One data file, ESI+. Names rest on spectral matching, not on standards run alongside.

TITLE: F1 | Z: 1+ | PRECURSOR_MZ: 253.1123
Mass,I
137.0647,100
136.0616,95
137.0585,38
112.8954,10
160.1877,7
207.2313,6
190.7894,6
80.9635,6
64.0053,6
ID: Unknown. Elutes at 1.0 min.

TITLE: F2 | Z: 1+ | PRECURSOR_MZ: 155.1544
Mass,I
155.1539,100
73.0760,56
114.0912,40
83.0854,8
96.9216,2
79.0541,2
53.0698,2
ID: Composition C9H19N2+; not identified further. Elutes at 1.7 min.
Assigned peaks: 155.1539: C9H19N2+ (precursor) | 83.0854: C6H11+ loss of C3H8N2 | 73.0760: C3H9N2+ loss of C6H10
Chance of each structure for C9H18N2 [M+H]+: N'-cyclohexyl-N,N-dimethylmethanimidamide, CN(C)C=NC1CCCCC1 0.14 | N'-cyclohexylpropanimidamide, CCC(N)=NC1CCCCC1 0.11 | N-cyclohexyl-N-methylethanimidamide, CC(=N)N(C)C1CCCCC1 0.03 | not listed 0.72

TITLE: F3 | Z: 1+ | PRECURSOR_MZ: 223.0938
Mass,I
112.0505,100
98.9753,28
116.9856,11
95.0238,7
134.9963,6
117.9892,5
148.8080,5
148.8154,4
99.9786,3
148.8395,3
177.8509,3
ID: Composition C8H11N6O2+; not identified further. Elutes at 2.6 min.
Assigned peaks: 112.0505: C4H6N3O+ | 95.0238: C4H3N2O+

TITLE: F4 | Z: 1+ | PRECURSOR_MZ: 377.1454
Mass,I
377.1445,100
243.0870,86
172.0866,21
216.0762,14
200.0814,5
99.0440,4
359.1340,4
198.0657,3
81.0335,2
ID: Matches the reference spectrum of Riboflavin. Formula C17H20N4O6, ion [M+H]+, structure Cc1cc2nc3c(O)nc(=O)nc-3n(CC(O)C(O)C(O)CO)c2cc1C. Elutes at 1.1 min.
Assigned peaks: 377.1445: C17H21N4O6+ (precursor) | 359.1340: C17H19N4O5+ loss of H2O | 216.0762: C11H10N3O2+ | 200.0814: C11H10N3O+ | 172.0866: C10H10N3+ | 99.0440: C5H7O2+ | 81.0335: C5H5O+

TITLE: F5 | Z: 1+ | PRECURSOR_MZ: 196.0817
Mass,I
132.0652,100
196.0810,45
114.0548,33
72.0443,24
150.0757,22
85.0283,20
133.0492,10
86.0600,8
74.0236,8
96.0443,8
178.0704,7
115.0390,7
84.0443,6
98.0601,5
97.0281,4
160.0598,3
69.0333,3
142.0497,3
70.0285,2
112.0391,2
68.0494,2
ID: C6H13NO6, seen as [M+H]+. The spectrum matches Glucosaminate, NC(C(=O)O)C(O)C(O)C(O)CO (MSI level 2). Elutes at 7.3 min.
Assigned peaks: 196.0810: C6H14NO6+ (precursor) | 178.0704: C6H12NO5+ loss of H2O | 160.0598: C6H10NO4+ loss of 2 H2O | 150.0757: C5H12NO4+ loss of CH2O2 | 142.0497: C6H8NO3+ loss of 3 H2O | 133.0492: C5H9O4+ loss of CH5NO2 | 132.0652: C5H10NO3+ loss of CH2O2 + H2O | 115.0390: C5H7O3+ loss of CH7NO3 | 114.0548: C5H8NO2+ loss of CH6O4 | 112.0391: C5H6NO2+ loss of CH8O4 | 98.0601: C5H8NO+ loss of CH6O5 | 97.0281: C5H5O2+ loss of CH9NO4 | 96.0443: C5H6NO+ | 86.0600: C4H8NO+ | 85.0283: C4H5O2+ | 84.0443: C4H6NO+ | 74.0236: C2H4NO2+ | 72.0443: C3H6NO+ | 70.0285: C3H4NO+ | 69.0333: C4H5O+ | 68.0494: C4H6N+

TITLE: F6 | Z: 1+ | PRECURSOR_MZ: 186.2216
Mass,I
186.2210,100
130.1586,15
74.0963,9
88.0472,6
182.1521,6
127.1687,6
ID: Composition C12H28N+; not identified further. Elutes at 1.6 min.
Assigned peaks: 186.2210: C12H28N+ (precursor) | 130.1586: C8H20N+ loss of C4H8 | 74.0963: C4H12N+

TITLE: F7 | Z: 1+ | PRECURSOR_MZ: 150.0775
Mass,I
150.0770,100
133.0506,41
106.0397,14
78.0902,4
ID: C6H8N5+; most likely C6H7N5 as [M+H]+. No structure assigned. Elutes at 1.0 min.
Assigned peaks: 150.0770: C6H8N5+ (precursor) | 133.0506: C6H5N4+ loss of NH3 | 106.0397: C5H4N3+ loss of CH4N2
Chance of each structure for C6H7N5 [M+H]+: 6-amino-9-methyl-9H-purin-9-ium, CN1C=Nc2c(N)ncnc21 0.35 | 7-Methyladenine, Cn1cnc2ncnc(N)c21 0.04 | not listed 0.61

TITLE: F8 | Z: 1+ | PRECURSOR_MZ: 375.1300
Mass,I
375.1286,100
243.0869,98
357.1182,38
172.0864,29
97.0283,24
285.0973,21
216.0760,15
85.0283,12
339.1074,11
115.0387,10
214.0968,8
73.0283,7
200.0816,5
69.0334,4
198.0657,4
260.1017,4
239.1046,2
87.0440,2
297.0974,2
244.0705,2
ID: C17H19N4O6+; most likely C17H18N4O6 as [M+H]+. No structure assigned. Likely class: Pteridines and derivatives. Elutes at 0.9 min.
Assigned peaks: 375.1286: C17H19N4O6+ (precursor) | 216.0760: C11H10N3O2+ | 214.0968: C12H12N3O+ | 200.0816: C11H10N3O+ | 198.0657: C11H8N3O+ | 172.0864: C10H10N3+ | 115.0387: C5H7O3+ | 97.0283: C5H5O2+ | 85.0283: C4H5O2+ | 73.0283: C3H5O2+ | 69.0334: C4H5O+
Chance of each structure for C17H18N4O6 [M+H]+: Cc1cc2nc3c(=O)[nH]c(=O)nc-3n(CC(O)C(O)C(=O)CO)c2cc1C 0.27 | Cc1cc2nc3c(=O)[nH]c(=O)nc-3n(CC3OC(O)C(O)C3O)c2cc1C 0.06 | not listed 0.67

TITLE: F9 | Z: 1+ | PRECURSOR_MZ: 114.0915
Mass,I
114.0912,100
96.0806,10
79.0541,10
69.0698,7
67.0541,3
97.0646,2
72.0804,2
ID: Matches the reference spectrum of Caprolactam. Formula C6H11NO, ion [M+H]+, structure O=C1CCCCCN1. The isomer Cyclohexanone oxime (ON=C1CCCCC1) fits about as well. Elutes at 13.0 min.
Assigned peaks: 114.0912: C6H12NO+ (precursor) | 97.0646: C6H9O+ loss of NH3 | 96.0806: C6H10N+ loss of H2O | 79.0541: C6H7+ loss of H2O + NH3 | 72.0804: C4H10N+ loss of C2H2O | 69.0698: C5H9+ loss of CH3NO | 67.0541: C5H7+ loss of CH5NO

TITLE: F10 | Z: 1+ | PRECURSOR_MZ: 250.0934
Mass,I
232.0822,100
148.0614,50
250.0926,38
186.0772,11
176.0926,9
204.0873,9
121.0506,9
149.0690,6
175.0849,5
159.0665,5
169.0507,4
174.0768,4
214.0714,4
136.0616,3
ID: C10H12N5O3+; most likely C10H11N5O3 as [M+H]+. No structure assigned. Elutes at 1.0 min.
Assigned peaks: 250.0926: C10H12N5O3+ (precursor) | 232.0822: C10H10N5O2+ loss of H2O | 204.0873: C9H10N5O+ loss of CH2O2 | 186.0772: C9H8N5+ loss of CH2O2 + H2O | 176.0926: C8H10N5+ loss of C2H2O3 | 174.0768: C8H8N5+ loss of C2H4O3 | 169.0507: C9H5N4+ loss of CH7NO3 | 159.0665: C8H7N4+ loss of C2H5NO3 | 148.0614: C6H6N5+ | 121.0506: C5H5N4+
Chance of each structure for C10H11N5O3 [M+H]+: O=C(O)C(=CCNc1ncnc2nc[nH]c12)CO (in silico) 0.08 | 8,5'-Cyclo-2'-deoxyadenosine, Nc1ncnc2c1nc1n2C2CC(O)C(O2)C1O 0.06 | not listed 0.86

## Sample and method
Mass spectrometer: Thermo Fusion
Run type: standard
Material: metabolite standards
Method: positive ion mode
Data set: THSTI Mass Spectral Library for Metabolomics
Keywords: metabolomics, standards
MassIVE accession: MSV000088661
